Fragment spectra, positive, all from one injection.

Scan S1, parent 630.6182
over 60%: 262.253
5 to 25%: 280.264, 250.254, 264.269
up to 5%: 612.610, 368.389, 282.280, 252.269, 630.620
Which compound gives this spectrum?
Ion formula C42H80NO2+; adduct and structure open. Class: Fatty Acyls. It comes off at 24.6 min.
Annotated peaks: 630.620 = precursor; 280.264 = C18H34NO+; 264.269 = C18H34N+; 262.253 = C18H32N+; 250.254 = C17H32N+

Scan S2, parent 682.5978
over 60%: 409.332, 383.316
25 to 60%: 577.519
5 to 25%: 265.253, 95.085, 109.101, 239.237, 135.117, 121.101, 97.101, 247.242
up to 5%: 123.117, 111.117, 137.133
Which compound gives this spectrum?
Ion C41H80NO6+, likely [M+NH4]+ of C41H76O6; structure open. Class: Glycerolipids. It comes off at 24.6 min.
Annotated peaks: 577.519 = C37H69O4+; 409.332 = C25H45O4+; 383.316 = C23H43O4+; 265.253 = C18H33O+; 247.242 = C18H31+; 239.237 = C16H31O+; 135.117 = C10H15+; 123.117 = C9H15+; 121.101 = C9H13+; 109.101 = C8H13+; 97.101 = C7H13+; 95.085 = C7H11+

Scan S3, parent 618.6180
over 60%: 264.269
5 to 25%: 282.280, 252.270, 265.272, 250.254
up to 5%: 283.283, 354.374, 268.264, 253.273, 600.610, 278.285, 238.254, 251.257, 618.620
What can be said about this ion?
Lipid: Cer 18:1;O2/23:0 (C41H81NO3, [M+H-H2O]+). It comes off at 24.7 min.
Annotated peaks: 618.620 = precursor; 282.280 = C18H36NO+; 264.269 = C18H34N+; 252.270 = C17H34N+; 250.254 = C17H32N+

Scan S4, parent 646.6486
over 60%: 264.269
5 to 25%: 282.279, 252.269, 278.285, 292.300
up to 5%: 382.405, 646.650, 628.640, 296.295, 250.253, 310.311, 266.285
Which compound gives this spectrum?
Head-group and chain ions give ceramide: Cer 18:1;O2/25:0, C43H85NO3, [M+H-H2O]+. It comes off at 25.6 min.
Annotated peaks: 646.650 = precursor; 292.300 = C20H38N+; 282.279 = C18H36NO+; 278.285 = C19H36N+; 264.269 = C18H34N+; 252.269 = C17H34N+

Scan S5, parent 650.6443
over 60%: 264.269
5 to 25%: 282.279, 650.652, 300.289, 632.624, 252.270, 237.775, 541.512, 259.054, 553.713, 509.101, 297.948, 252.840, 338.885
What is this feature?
Fragments are those of a ceramide. Mass fits Cer 18:1;O2/24:0, C42H83NO3, as [M+H]+. Double-bond positions are not determined. It comes off at 25.1 min.
Annotated peaks: 650.652 = precursor; 300.289 = C18H38NO2+; 282.279 = C18H36NO+; 264.269 = C18H34N+

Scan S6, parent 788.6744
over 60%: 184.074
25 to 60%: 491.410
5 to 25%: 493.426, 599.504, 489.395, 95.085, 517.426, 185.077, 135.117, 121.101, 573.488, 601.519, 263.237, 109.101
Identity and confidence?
[M+NH4]+ of TG 46:4, C49H86O6 (rule-based lipid annotation). It comes off at 25.4 min.
Annotated peaks: 601.519 = C39H69O4+; 599.504 = C39H67O4+; 573.488 = C37H65O4+; 517.426 = C33H57O4+; 493.426 = C31H57O4+; 491.410 = C31H55O4+; 489.395 = C31H53O4+; 263.237 = C18H31O+; 135.117 = C10H15+; 121.101 = C9H13+; 109.101 = C8H13+; 95.085 = C7H11+

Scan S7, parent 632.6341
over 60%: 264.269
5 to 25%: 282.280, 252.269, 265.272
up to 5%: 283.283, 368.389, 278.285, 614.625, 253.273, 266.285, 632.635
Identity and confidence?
Lipid: Cer 18:1;O2/24:0 (C42H83NO3, [M+H-H2O]+). It comes off at 25.1 min.
Annotated peaks: 632.635 = precursor; 282.280 = C18H36NO+; 264.269 = C18H34N+; 252.269 = C17H34N+

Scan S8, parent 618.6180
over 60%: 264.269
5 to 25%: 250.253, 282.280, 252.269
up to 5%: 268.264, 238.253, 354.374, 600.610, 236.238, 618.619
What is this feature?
Lipid: Cer 18:1;O2/23:0 (C41H81NO3, [M+H-H2O]+). It comes off at 24.9 min.
Annotated peaks: 618.619 = precursor; 282.280 = C18H36NO+; 264.269 = C18H34N+; 252.269 = C17H34N+; 250.253 = C17H32N+

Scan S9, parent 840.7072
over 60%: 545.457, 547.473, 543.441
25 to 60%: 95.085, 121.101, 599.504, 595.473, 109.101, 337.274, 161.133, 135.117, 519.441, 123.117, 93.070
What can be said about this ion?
triacylglycerol; TG 50:6; C53H90O6; [M+NH4]+. It comes off at 25.7 min.
Annotated peaks: 599.504 = C39H67O4+; 595.473 = C39H63O4+; 547.473 = C35H63O4+; 545.457 = C35H61O4+; 543.441 = C35H59O4+; 519.441 = C33H59O4+; 337.274 = C21H37O3+; 161.133 = C12H17+; 135.117 = C10H15+; 123.117 = C9H15+; 121.101 = C9H13+; 109.101 = C8H13+; 95.085 = C7H11+; 93.070 = C7H9+

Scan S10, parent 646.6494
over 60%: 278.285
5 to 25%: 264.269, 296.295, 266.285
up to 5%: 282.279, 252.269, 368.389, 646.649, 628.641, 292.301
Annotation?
Ion formula C43H84NO2+; adduct and structure open. Class: Sphingolipids. It comes off at 25.4 min.
Annotated peaks: 646.649 = precursor; 296.295 = C19H38NO+; 282.279 = C18H36NO+; 278.285 = C19H36N+; 266.285 = C18H36N+; 264.269 = C18H34N+

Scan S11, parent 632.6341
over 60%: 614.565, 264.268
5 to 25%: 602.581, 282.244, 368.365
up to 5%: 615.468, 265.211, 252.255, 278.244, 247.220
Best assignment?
[M+H-H2O]+ of Cer 18:1;O2/24:0, C42H83NO3 (rule-based lipid annotation). It comes off at 25.1 min.
Annotated peaks: 282.244 = C17H32NO2+; 264.268 = C18H34N+

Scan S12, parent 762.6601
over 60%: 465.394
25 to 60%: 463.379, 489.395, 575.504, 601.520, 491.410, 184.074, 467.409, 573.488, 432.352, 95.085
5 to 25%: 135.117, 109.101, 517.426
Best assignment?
Lipid: TG 44:3 (C47H84O6, [M+NH4]+). Only the total of carbons and double bonds is known. It comes off at 25.3 min.
Annotated peaks: 601.520 = C39H69O4+; 575.504 = C37H67O4+; 573.488 = C37H65O4+; 517.426 = C33H57O4+; 491.410 = C31H55O4+; 489.395 = C31H53O4+; 467.409 = C29H55O4+; 465.394 = C29H53O4+; 463.379 = C29H51O4+; 135.117 = C10H15+; 109.101 = C8H13+; 95.085 = C7H11+

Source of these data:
Acquired on: LTQ Velos ETD
Sample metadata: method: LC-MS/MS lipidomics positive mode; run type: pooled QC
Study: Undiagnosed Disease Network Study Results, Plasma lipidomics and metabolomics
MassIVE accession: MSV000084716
